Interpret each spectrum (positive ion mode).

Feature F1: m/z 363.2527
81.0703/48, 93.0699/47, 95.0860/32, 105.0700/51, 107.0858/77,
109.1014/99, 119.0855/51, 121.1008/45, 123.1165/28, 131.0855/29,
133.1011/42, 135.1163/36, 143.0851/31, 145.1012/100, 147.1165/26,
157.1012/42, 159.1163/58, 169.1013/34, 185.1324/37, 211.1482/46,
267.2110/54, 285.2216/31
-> Composition C22H35O4+; not identified further. Estimated probability 1.00. RT = 589 s.
Peaks:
285.2216 C20H29O+
267.2110 C20H27+
185.1324 C14H17+
169.1013 C13H13+
159.1163 C12H15+
157.1012 C12H13+
147.1165 C11H15+
145.1012 C11H13+
143.0851 C11H11+
135.1163 C10H15+
133.1011 C10H13+
131.0855 C10H11+
123.1165 C9H15+
121.1008 C9H13+
119.0855 C9H11+
109.1014 C8H13+
107.0858 C8H11+
105.0700 C8H9+
95.0860 C7H11+
93.0699 C7H9+
81.0703 C6H9+

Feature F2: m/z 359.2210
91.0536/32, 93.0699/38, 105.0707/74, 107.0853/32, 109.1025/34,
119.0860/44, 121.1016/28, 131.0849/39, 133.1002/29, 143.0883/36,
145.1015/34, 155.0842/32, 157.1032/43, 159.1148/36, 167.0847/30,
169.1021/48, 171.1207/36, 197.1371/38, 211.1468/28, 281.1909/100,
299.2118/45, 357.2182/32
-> Composition C22H31O4+; not identified further. Estimated probability 1.00. RT = 544 s.
Peaks:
281.1909 C20H25O+
169.1021 C13H13+
167.0847 C13H11+
145.1015 C11H13+
133.1002 C10H13+
131.0849 C10H11+
121.1016 C9H13+
119.0860 C9H11+
107.0853 C8H11+
105.0707 C8H9+
93.0699 C7H9+
91.0536 C7H7+

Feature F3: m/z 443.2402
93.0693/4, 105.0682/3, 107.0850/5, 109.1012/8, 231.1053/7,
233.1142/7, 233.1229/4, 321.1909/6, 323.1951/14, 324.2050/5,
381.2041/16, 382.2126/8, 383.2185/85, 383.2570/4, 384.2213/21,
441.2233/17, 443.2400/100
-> Likely formula C24H36O6 ([M+Na]+, ion C24H36NaO6+). Estimated probability 0.73. RT = 574 s.
Peaks:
443.2400 precursor
383.2185 C22H32NaO4+
233.1142 C12H18NaO3+
109.1012 C8H13+
107.0850 C8H11+
93.0693 C7H9+

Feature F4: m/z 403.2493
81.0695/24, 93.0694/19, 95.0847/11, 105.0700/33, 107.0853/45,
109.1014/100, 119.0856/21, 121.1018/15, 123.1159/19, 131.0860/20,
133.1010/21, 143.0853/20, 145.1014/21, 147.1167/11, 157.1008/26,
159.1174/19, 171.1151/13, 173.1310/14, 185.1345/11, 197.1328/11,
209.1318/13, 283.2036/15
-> Likely formula C24H34O5 ([M+H]+, ion C24H35O5+). Estimated probability 0.84. RT = 575 s.
Peaks:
209.1318 C16H17+
197.1328 C15H17+
159.1174 C12H15+
157.1008 C12H13+
147.1167 C11H15+
145.1014 C11H13+
143.0853 C11H11+
133.1010 C10H13+
131.0860 C10H11+
123.1159 C9H15+
121.1018 C9H13+
119.0856 C9H11+
109.1014 C8H13+
107.0853 C8H11+
105.0700 C8H9+
95.0847 C7H11+
93.0694 C7H9+
81.0695 C6H9+

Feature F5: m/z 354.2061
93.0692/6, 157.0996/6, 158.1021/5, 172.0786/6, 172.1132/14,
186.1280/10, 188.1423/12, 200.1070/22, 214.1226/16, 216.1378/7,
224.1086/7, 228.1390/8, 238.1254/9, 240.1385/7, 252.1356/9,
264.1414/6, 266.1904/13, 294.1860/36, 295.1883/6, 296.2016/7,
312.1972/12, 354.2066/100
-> Composition C22H28NO3+; not identified further. Estimated probability 0.97. RT = 552 s.
Peaks:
354.2066 precursor
312.1972 C20H26NO2+
296.2016 C20H26NO+
294.1860 C20H24NO+
266.1904 C19H24N+
240.1385 C16H18NO+
228.1390 C15H18NO+
216.1378 C14H18NO+
214.1226 C14H16NO+
200.1070 C13H14NO+
188.1423 C13H18N+
186.1280 C13H16N+
93.0692 C7H9+

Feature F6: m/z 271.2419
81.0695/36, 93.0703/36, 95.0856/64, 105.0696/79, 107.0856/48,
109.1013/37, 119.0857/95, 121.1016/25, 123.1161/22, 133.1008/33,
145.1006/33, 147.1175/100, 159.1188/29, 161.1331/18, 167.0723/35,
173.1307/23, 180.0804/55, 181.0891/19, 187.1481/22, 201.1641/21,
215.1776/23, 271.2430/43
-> Composition C20H31+; not identified further. Estimated probability 1.00. RT = 592 s.
Peaks:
271.2430 precursor
201.1641 C15H21+
187.1481 C14H19+
161.1331 C12H17+
147.1175 C11H15+
145.1006 C11H13+
133.1008 C10H13+
123.1161 C9H15+
121.1016 C9H13+
119.0857 C9H11+
109.1013 C8H13+
107.0856 C8H11+
105.0696 C8H9+
95.0856 C7H11+
93.0703 C7H9+
81.0695 C6H9+

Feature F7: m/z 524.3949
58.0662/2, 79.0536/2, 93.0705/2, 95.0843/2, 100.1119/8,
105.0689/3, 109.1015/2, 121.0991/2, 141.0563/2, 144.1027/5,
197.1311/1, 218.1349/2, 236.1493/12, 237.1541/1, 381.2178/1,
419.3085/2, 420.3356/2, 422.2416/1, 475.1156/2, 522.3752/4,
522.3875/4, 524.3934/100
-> Lipid: LDGTS 20:3 (C30H53NO6, [M+H]+). RT = 568 s.
Peaks:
524.3934 precursor
236.1493 C10H22NO5+
144.1027 C7H14NO2+
109.1015 C8H13+
105.0689 C8H9+
100.1119 C6H14N+
93.0705 C7H9+
79.0536 C6H7+

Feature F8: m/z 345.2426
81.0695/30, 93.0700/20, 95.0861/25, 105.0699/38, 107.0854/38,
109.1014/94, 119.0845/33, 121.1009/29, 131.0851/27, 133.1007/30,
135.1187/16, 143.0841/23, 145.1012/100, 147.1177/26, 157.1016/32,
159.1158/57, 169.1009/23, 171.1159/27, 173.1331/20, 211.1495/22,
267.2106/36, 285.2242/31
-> Composition C22H33O3+; not identified further. Estimated probability 1.00. RT = 590 s.
Peaks:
267.2106 C20H27+
173.1331 C13H17+
171.1159 C13H15+
169.1009 C13H13+
159.1158 C12H15+
157.1016 C12H13+
147.1177 C11H15+
145.1012 C11H13+
133.1007 C10H13+
131.0851 C10H11+
121.1009 C9H13+
109.1014 C8H13+
107.0854 C8H11+
105.0699 C8H9+
95.0861 C7H11+
93.0700 C7H9+
81.0695 C6H9+

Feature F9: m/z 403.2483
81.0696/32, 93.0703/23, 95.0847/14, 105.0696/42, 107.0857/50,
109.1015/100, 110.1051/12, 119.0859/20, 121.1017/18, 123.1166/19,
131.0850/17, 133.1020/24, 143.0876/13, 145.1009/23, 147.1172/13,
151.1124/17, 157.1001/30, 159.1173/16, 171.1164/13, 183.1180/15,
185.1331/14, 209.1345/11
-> Likely formula C24H34O5 ([M+H]+, ion C24H35O5+). Estimated probability 0.84. RT = 574 s.
Peaks:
185.1331 C14H17+
171.1164 C13H15+
159.1173 C12H15+
151.1124 C10H15O+
147.1172 C11H15+
145.1009 C11H13+
133.1020 C10H13+
131.0850 C10H11+
123.1166 C9H15+
121.1017 C9H13+
119.0859 C9H11+
109.1015 C8H13+
107.0857 C8H11+
105.0696 C8H9+
95.0847 C7H11+
93.0703 C7H9+
81.0696 C6H9+

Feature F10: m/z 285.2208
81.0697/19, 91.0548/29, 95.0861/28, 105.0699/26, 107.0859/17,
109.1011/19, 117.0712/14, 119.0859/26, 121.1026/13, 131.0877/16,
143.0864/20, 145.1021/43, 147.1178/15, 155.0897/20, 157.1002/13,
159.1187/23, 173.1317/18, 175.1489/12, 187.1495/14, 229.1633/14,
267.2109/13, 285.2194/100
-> Composition C20H29O+; not identified further. Estimated probability 1.00. RT = 577 s.
Candidates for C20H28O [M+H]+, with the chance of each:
Lynestrenol, C#CC1(O)CCC2C3CCC4=CCCCC4C3CCC21C, p=11%
3,4-didehydro retinol, CC(C=CC1=C(C)C=CCC1(C)C)=CC=CC(C)=CCO, p=6%
something else, p=83%
Peaks:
285.2194 precursor
267.2109 C20H27+
175.1489 C13H19+
173.1317 C13H17+
157.1002 C12H13+
147.1178 C11H15+
145.1021 C11H13+
143.0864 C11H11+
119.0859 C9H11+
109.1011 C8H13+
107.0859 C8H11+
105.0699 C8H9+
95.0861 C7H11+
91.0548 C7H7+
81.0697 C6H9+

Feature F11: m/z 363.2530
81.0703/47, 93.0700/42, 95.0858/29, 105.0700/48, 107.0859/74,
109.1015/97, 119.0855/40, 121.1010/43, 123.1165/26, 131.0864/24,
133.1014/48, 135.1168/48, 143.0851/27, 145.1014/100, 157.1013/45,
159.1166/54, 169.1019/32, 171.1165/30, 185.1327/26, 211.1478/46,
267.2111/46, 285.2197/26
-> Composition C22H35O4+; not identified further. Estimated probability 1.00. RT = 590 s.
Peaks:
285.2197 C20H29O+
267.2111 C20H27+
185.1327 C14H17+
171.1165 C13H15+
169.1019 C13H13+
159.1166 C12H15+
157.1013 C12H13+
145.1014 C11H13+
143.0851 C11H11+
135.1168 C10H15+
133.1014 C10H13+
131.0864 C10H11+
123.1165 C9H15+
121.1010 C9H13+
119.0855 C9H11+
109.1015 C8H13+
107.0859 C8H11+
105.0700 C8H9+
95.0858 C7H11+
93.0700 C7H9+
81.0703 C6H9+

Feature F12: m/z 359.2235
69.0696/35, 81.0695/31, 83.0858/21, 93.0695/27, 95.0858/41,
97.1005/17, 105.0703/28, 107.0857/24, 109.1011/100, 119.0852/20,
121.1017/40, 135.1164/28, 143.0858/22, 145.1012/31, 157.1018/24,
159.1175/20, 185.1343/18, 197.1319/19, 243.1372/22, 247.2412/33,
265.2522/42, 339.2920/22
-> Composition C22H31O4+; not identified further. Estimated probability 0.99. RT = 593 s.
Peaks:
243.1372 C16H19O2+
197.1319 C15H17+
159.1175 C12H15+
157.1018 C12H13+
145.1012 C11H13+
143.0858 C11H11+
135.1164 C10H15+
121.1017 C9H13+
119.0852 C9H11+
109.1011 C8H13+
107.0857 C8H11+
105.0703 C8H9+
97.1005 C7H13+
95.0858 C7H11+
93.0695 C7H9+
83.0858 C6H11+
81.0695 C6H9+
69.0696 C5H9+

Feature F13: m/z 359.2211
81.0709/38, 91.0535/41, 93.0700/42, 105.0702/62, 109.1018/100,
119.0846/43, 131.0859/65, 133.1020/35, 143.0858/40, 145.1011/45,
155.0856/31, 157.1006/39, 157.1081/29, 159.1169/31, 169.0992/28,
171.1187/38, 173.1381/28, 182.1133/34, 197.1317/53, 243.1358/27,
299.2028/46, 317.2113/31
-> Composition C22H31O4+; not identified further. Estimated probability 1.00. RT = 578 s.
Peaks:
317.2113 C20H29O3+
197.1317 C15H17+
159.1169 C12H15+
157.1006 C12H13+
155.0856 C12H11+
145.1011 C11H13+
143.0858 C11H11+
133.1020 C10H13+
131.0859 C10H11+
119.0846 C9H11+
109.1018 C8H13+
105.0702 C8H9+
93.0700 C7H9+
91.0535 C7H7+

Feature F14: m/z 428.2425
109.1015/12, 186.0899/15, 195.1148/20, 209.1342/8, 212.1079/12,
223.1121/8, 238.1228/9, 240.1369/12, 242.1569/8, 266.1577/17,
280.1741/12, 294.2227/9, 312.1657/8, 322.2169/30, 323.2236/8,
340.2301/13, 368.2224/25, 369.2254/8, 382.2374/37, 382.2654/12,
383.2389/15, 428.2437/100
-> Composition C25H34NO5+; not identified further. Estimated probability 0.92. RT = 550 s.
Peaks:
428.2437 precursor
382.2374 C24H32NO3+
368.2224 C23H30NO3+
323.2236 C22H29NO+•
322.2169 C22H28NO+
294.2227 C21H28N+
240.1369 C16H18NO+
238.1228 C16H16NO+
223.1121 C16H15O+
212.1079 C14H14NO+
109.1015 C8H13+

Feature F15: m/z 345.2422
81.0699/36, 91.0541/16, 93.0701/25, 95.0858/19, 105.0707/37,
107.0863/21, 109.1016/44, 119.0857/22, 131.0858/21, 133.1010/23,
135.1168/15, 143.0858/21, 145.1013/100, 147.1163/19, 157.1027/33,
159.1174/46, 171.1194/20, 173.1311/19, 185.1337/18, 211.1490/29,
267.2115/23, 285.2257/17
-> Composition C22H33O3+; not identified further. Estimated probability 1.00. RT = 590 s.
Peaks:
267.2115 C20H27+
211.1490 C16H19+
159.1174 C12H15+
147.1163 C11H15+
145.1013 C11H13+
143.0858 C11H11+
135.1168 C10H15+
133.1010 C10H13+
131.0858 C10H11+
119.0857 C9H11+
109.1016 C8H13+
107.0863 C8H11+
105.0707 C8H9+
95.0858 C7H11+
93.0701 C7H9+
91.0541 C7H7+
81.0699 C6H9+

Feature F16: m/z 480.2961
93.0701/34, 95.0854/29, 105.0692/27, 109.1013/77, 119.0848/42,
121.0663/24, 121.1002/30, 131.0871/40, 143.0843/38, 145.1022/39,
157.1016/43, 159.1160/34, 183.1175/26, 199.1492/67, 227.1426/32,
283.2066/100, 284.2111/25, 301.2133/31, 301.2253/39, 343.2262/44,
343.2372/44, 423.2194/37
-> Composition C26H42NO7+; not identified further. Estimated probability 1.00. RT = 582 s.
Peaks:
343.2262 C22H31O3+
283.2066 C20H27O+
227.1426 C16H19O+
199.1492 C15H19+
183.1175 C14H15+
159.1160 C12H15+
157.1016 C12H13+
121.1002 C9H13+
119.0848 C9H11+
109.1013 C8H13+
105.0692 C8H9+
95.0854 C7H11+
93.0701 C7H9+

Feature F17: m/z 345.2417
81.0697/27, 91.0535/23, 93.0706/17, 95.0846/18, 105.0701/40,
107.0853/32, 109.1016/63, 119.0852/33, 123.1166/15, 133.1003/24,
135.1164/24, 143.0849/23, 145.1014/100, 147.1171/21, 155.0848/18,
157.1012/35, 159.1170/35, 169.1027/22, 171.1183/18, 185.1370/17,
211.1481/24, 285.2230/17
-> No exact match. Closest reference: [12-hydroxy-6-(hydroxymethyl)-10-methyl-2-(4-methylpent-3-enyl)dodeca-2,6,10-trienyl] acetate, CC(=O)OCC(=CCCC(=CCCC(C)=CCO)CO)CCC=C(C)C ([M+H-H2O]+ 347.2581), shifted by -2.0157 (-H2). Ion formula C22H33O3+. The formula is firmer than the structure. RT = 589 s.
Peaks:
211.1481 C16H19+
159.1170 C12H15+
157.1012 C12H13+
155.0848 C12H11+
147.1171 C11H15+
145.1014 C11H13+
143.0849 C11H11+
135.1164 C10H15+
133.1003 C10H13+
123.1166 C9H15+
119.0852 C9H11+
109.1016 C8H13+
107.0853 C8H11+
105.0701 C8H9+
95.0846 C7H11+
93.0706 C7H9+
91.0535 C7H7+
81.0697 C6H9+

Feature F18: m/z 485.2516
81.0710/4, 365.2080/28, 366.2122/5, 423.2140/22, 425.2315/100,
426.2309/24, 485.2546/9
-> Likely formula C26H38O7 ([M+Na]+, ion C26H38NaO7+). Estimated probability 0.94. RT = 582 s.
Candidates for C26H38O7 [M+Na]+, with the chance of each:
C=C1C2CC(O)C3C4(C)CCC(OC(C)=O)C(C)(C)C4CC(OC(C)=O)C3(C2)C1OC(C)=O, p=13%
CC(=O)OCC=C(C)CCC1C(COC(C)=O)=CCC2C(C)(COC(C)=O)C(=O)CCC12C, p=4%
something else, p=83%
Peaks:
423.2140 C24H32NaO5+
365.2080 C22H30NaO3+

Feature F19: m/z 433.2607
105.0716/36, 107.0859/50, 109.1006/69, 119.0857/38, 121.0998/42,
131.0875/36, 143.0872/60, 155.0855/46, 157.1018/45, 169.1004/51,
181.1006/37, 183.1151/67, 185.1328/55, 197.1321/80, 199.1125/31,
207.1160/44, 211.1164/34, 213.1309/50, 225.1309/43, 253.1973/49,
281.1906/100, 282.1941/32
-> Composition C25H37O6+; not identified further. Estimated probability 1.00. RT = 542 s.
Peaks:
281.1906 C20H25O+
211.1164 C8H19O6+
207.1160 C16H15+
199.1125 C14H15O+
197.1321 C15H17+
185.1328 C14H17+
181.1006 C14H13+
169.1004 C13H13+
157.1018 C12H13+
155.0855 C12H11+
119.0857 C9H11+
109.1006 C8H13+
107.0859 C8H11+

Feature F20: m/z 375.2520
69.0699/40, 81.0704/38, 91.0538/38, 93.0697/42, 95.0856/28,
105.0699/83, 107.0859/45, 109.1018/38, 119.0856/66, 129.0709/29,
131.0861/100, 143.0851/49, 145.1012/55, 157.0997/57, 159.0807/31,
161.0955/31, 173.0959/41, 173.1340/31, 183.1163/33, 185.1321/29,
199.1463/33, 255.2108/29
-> Likely formula C23H34O4 ([M+H]+, ion C23H35O4+). Estimated probability 0.90. RT = 574 s.
Peaks:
255.2108 C19H27+
185.1321 C14H17+
183.1163 C14H15+
173.0959 C12H13O+
161.0955 C11H13O+
159.0807 C11H11O+
145.1012 C11H13+
143.0851 C11H11+
131.0861 C10H11+
119.0856 C9H11+
109.1018 C8H13+
107.0859 C8H11+
105.0699 C8H9+
95.0856 C7H11+
93.0697 C7H9+
91.0538 C7H7+
81.0704 C6H9+
69.0699 C5H9+

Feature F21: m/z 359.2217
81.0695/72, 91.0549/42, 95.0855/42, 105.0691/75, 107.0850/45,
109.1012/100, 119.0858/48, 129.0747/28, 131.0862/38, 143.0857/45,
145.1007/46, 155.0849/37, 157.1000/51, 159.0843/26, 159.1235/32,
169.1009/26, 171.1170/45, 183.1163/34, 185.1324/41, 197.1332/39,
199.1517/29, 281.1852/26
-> Composition C22H31O4+; not identified further. Estimated probability 1.00. RT = 577 s.
Peaks:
197.1332 C15H17+
185.1324 C14H17+
183.1163 C14H15+
171.1170 C13H15+
169.1009 C13H13+
155.0849 C12H11+
145.1007 C11H13+
143.0857 C11H11+
131.0862 C10H11+
119.0858 C9H11+
109.1012 C8H13+
107.0850 C8H11+
105.0691 C8H9+
95.0855 C7H11+
91.0549 C7H7+
81.0695 C6H9+

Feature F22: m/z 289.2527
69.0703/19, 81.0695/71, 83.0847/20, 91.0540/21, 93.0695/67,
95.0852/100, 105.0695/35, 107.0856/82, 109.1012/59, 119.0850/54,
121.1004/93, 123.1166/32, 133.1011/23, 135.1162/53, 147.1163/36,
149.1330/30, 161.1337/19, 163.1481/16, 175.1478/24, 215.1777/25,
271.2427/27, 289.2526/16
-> Composition C20H33O+; not identified further. Estimated probability 1.00. RT = 592 s.
Peaks:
289.2526 precursor
271.2427 C20H31+
175.1478 C13H19+
163.1481 C12H19+
149.1330 C11H17+
147.1163 C11H15+
135.1162 C10H15+
133.1011 C10H13+
123.1166 C9H15+
121.1004 C9H13+
119.0850 C9H11+
109.1012 C8H13+
107.0856 C8H11+
105.0695 C8H9+
95.0852 C7H11+
93.0695 C7H9+
91.0540 C7H7+
83.0847 C6H11+
81.0695 C6H9+
69.0703 C5H9+

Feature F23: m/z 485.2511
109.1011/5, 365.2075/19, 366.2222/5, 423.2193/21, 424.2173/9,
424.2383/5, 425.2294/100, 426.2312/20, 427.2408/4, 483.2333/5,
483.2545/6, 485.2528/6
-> Likely formula C26H38O7 ([M+Na]+, ion C26H38NaO7+). This ion alone may not settle the call. Estimated probability 0.93. RT = 583 s.
Peaks:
485.2528 precursor
425.2294 C24H34NaO5+
365.2075 C22H30NaO3+
109.1011 C8H13+

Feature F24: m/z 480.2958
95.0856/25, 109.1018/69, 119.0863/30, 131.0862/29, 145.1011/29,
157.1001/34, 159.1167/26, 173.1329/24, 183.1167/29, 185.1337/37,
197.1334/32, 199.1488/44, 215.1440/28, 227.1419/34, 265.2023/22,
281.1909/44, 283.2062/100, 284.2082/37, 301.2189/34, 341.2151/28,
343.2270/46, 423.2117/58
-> Likely formula C26H38O7 ([M+NH4]+, ion C26H42NO7+). Estimated probability 0.95. RT = 583 s.
Peaks:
343.2270 C22H31O3+
283.2062 C20H27O+
265.2023 C13H29O5+
227.1419 C16H19O+
215.1440 C15H19O+
199.1488 C15H19+
197.1334 C15H17+
183.1167 C14H15+
173.1329 C13H17+
159.1167 C12H15+
145.1011 C11H13+
131.0862 C10H11+
119.0863 C9H11+
109.1018 C8H13+
95.0856 C7H11+

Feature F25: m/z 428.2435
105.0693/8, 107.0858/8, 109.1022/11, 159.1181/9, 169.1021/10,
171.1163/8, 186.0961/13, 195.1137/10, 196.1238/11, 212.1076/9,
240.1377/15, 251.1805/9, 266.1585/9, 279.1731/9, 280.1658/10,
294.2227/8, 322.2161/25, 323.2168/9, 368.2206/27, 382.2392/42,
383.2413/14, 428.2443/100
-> Composition C25H34NO5+; not identified further. Estimated probability 0.92. RT = 551 s.
Peaks:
428.2443 precursor
382.2392 C24H32NO3+
368.2206 C23H30NO3+
322.2161 C22H28NO+
294.2227 C21H28N+
280.1658 C16H24O4+•
279.1731 C20H23O+
251.1805 C19H23+
240.1377 C16H18NO+
212.1076 C14H14NO+
196.1238 C15H16+•
171.1163 C13H15+
169.1021 C13H13+
107.0858 C8H11+
105.0693 C8H9+

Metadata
Organism: Dictyotales
Mass spectrometer: UHPLC-ESI-MS qTof
Preparation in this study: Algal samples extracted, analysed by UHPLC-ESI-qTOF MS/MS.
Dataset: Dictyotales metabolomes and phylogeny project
